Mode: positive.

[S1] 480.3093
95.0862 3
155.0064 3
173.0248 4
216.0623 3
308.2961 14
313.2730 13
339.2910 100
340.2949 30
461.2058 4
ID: [M+H]+ of LPE 18:1, C23H46NO7P (rule-based lipid annotation). The chain is known only by its carbons and double bonds. tR 7.1 min.
Annotated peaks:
  308.2961 = C20H38NO+
  339.2910 = C21H39O3+

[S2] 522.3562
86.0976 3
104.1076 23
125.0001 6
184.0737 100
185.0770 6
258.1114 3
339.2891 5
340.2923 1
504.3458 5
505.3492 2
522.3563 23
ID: lysophosphatidylcholine; LPC 18:1; C26H52NO7P; [M+H]+. tR 7.2 min.
Annotated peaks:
  104.1076 = C5H14NO+
  125.0001 = C2H6O4P+
  184.0737 = C5H15NO4P+
  339.2891 = C21H39O3+
  504.3458 = C26H51NO6P+
  522.3563 = C26H53NO7P+ precursor

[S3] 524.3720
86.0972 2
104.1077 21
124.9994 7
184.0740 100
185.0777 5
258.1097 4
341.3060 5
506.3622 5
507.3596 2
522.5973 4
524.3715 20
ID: [M+H]+ of LPC 18:0, C26H54NO7P (rule-based lipid annotation). tR 7.7 min.
Annotated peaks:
  104.1077 = C5H14NO+
  124.9994 = C2H6O4P+
  184.0740 = C5H15NO4P+
  341.3060 = C21H41O3+
  506.3622 = C26H53NO6P+
  524.3715 = C26H55NO7P+ precursor

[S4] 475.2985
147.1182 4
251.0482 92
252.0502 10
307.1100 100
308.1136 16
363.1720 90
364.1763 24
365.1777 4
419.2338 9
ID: Likely formula C28H43O4P ([M+H]+, ion C28H44O4P+). Class: Organic phosphoric acids and derivatives. Estimated probability 0.90. tR 8.3 min.
Annotated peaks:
  251.0482 = C12H12O4P+
  307.1100 = C16H20O4P+
  363.1720 = C20H28O4P+
Ranked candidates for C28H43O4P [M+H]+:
  bis(2,4-ditert-butylphenyl) hydrogen phosphate, CC(C)(C)c1ccc(OP(=O)(O)Oc2ccc(C(C)(C)C)cc2C(C)(C)C)c(C(C)(C)C)c1, p=30%
  bis(2,6-ditert-butylphenyl) hydrogen phosphate, CC(C)(C)c1cccc(C(C)(C)C)c1OP(=O)(O)Oc1c(C(C)(C)C)cccc1C(C)(C)C, p=7%
  CC(C)(C)CC(C)(C)c1ccc(OP(=O)(O)Oc2ccc(C(C)(C)CC(C)(C)C)cc2)cc1, p=4%
  bis(3,5-ditert-butylphenyl) hydrogen phosphate, CC(C)(C)c1cc(OP(=O)(O)Oc2cc(C(C)(C)C)cc(C(C)(C)C)c2)cc(C(C)(C)C)c1, p=3%
  other, p=56%

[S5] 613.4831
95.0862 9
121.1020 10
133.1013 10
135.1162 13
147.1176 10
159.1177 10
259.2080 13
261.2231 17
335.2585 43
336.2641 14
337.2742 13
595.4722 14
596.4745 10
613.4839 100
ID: Likely formula C39H64O5 ([M+H]+, ion C39H65O5+). Class: Glycerolipids. Estimated probability 0.94. tR 9.6 min.
Annotated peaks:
  95.0862 = C7H11+
  121.1020 = C9H13+
  133.1013 = C10H13+
  135.1162 = C10H15+
  147.1176 = C11H15+
  159.1177 = C12H15+
  261.2231 = C18H29O+
  335.2585 = C21H35O3+
  337.2742 = C21H37O3+
  595.4722 = C39H63O4+
  613.4839 = C39H65O5+ precursor

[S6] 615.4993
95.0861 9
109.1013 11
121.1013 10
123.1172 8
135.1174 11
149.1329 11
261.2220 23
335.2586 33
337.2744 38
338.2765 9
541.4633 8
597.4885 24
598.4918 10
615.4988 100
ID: Ion formula probably C39H67O5+. tR 9.9 min.
Annotated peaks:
  95.0861 = C7H11+
  109.1013 = C8H13+
  121.1013 = C9H13+
  123.1172 = C9H15+
  135.1174 = C10H15+
  149.1329 = C11H17+
  261.2220 = C18H29O+
  335.2586 = C21H35O3+
  337.2744 = C21H37O3+
  541.4633 = C36H61O3+
  597.4885 = C39H65O4+
  615.4988 = C39H67O5+ precursor

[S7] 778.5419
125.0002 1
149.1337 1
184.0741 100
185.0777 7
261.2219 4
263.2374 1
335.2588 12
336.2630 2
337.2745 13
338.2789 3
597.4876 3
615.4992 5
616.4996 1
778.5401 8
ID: phosphatidylcholine; PC 36:6; C44H76NO8P; [M+H]+. tR 9.9 min.
Annotated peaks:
  184.0741 = C5H15NO4P+
  335.2588 = C21H35O3+
  337.2745 = C21H37O3+
  615.4992 = C39H67O5+
  778.5401 = C44H77NO8P+ precursor

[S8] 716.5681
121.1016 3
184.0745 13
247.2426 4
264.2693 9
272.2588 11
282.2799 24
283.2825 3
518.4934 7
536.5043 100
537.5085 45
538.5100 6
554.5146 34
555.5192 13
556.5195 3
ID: Likely formula C40H77NO9 ([M+H]+, ion C40H78NO9+). Class: Sphingolipids. Estimated probability 0.99. tR 10.1 min.
Annotated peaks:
  184.0745 = C9H12O4+•
  264.2693 = C18H34N+
  272.2588 = C16H34NO2+
  282.2799 = C18H36NO+
  518.4934 = C34H64NO2+
  536.5043 = C34H66NO3+
  554.5146 = C34H68NO4+

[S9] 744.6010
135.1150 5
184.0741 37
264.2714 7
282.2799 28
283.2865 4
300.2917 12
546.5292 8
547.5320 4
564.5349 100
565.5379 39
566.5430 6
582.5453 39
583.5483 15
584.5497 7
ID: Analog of HexCer 36:0;O4; mass difference -18.0106, -H2O. Ion formula C42H82NO9+. The link is tentative. tR 10.7 min.
Annotated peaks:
  184.0741 = C9H12O4+•
  282.2799 = C18H36NO+
  300.2917 = C18H38NO2+
  564.5349 = C36H70NO3+
  582.5453 = C36H72NO4+

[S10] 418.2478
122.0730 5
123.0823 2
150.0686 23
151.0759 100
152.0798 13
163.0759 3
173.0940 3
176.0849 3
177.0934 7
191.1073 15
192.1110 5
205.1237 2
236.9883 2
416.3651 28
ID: No annotation. tR 10.8 min.

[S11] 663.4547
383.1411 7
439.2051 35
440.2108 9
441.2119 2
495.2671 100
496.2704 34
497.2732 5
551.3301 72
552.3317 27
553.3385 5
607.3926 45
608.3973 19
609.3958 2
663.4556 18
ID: Tris(2,4-di-tert-butylphenyl)phosphate, C42H63O4P, [M+H]+, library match (level 2). SMILES c1c(C(C)(C)C)ccc(OP(=O)(Oc2ccc(C(C)(C)C)cc2C(C)(C)C)Oc2ccc(C(C)(C)C)cc2C(C)(C)C)c1C(C)(C)C. Compound class: Organic phosphoric acids and derivatives. tR 11.8 min.
Annotated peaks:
  383.1411 = C22H24O4P+
  439.2051 = C26H32O4P+
  495.2671 = C30H40O4P+
  551.3301 = C34H48O4P+
  607.3926 = C38H56O4P+
  663.4556 = C42H64O4P+ precursor

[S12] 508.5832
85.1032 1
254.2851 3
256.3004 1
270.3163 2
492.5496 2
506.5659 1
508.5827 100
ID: Ion formula C35H74N+; adduct and structure open. Class: Organonitrogen compounds. Estimated probability 0.92. tR 12.0 min.
Annotated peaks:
  254.2851 = C17H36N+
  256.3004 = C17H38N+
  270.3163 = C18H40N+
  508.5827 = C35H74N+ precursor
Ranked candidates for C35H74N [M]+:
  dimethyl-octadecyl-pentadecylazanium, CCCCCCCCCCCCCCCCCC[N+](C)(C)CCCCCCCCCCCCCCC, p=9%
  heptadecyl-hexadecyl-dimethylazanium, CCCCCCCCCCCCCCCCC[N+](C)(C)CCCCCCCCCCCCCCCC, p=4%
  other, p=87%

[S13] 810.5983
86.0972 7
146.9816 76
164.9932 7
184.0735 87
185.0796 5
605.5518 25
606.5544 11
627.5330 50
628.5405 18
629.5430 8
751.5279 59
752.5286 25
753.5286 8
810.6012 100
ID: Ion formula C44H86NNaO8P+; adduct and structure open. Class: Glycerophospholipids. Estimated probability 0.95. tR 13.2 min.
Annotated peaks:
  86.0972 = C5H12N+
  146.9816 = C2H5NaO4P+
  164.9932 = C2H7NaO5P+
  627.5330 = C39H72NaO4+
  628.5405 = C35H76NNaO4P+
  751.5279 = C41H77NaO8P+
  810.6012 = C44H86NNaO8P+ precursor

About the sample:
Source given for the study: food metagenome
MS platform: maXis
Sample: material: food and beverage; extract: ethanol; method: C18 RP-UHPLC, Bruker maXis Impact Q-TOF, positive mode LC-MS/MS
Dataset: Global Foodomics dataset 3500
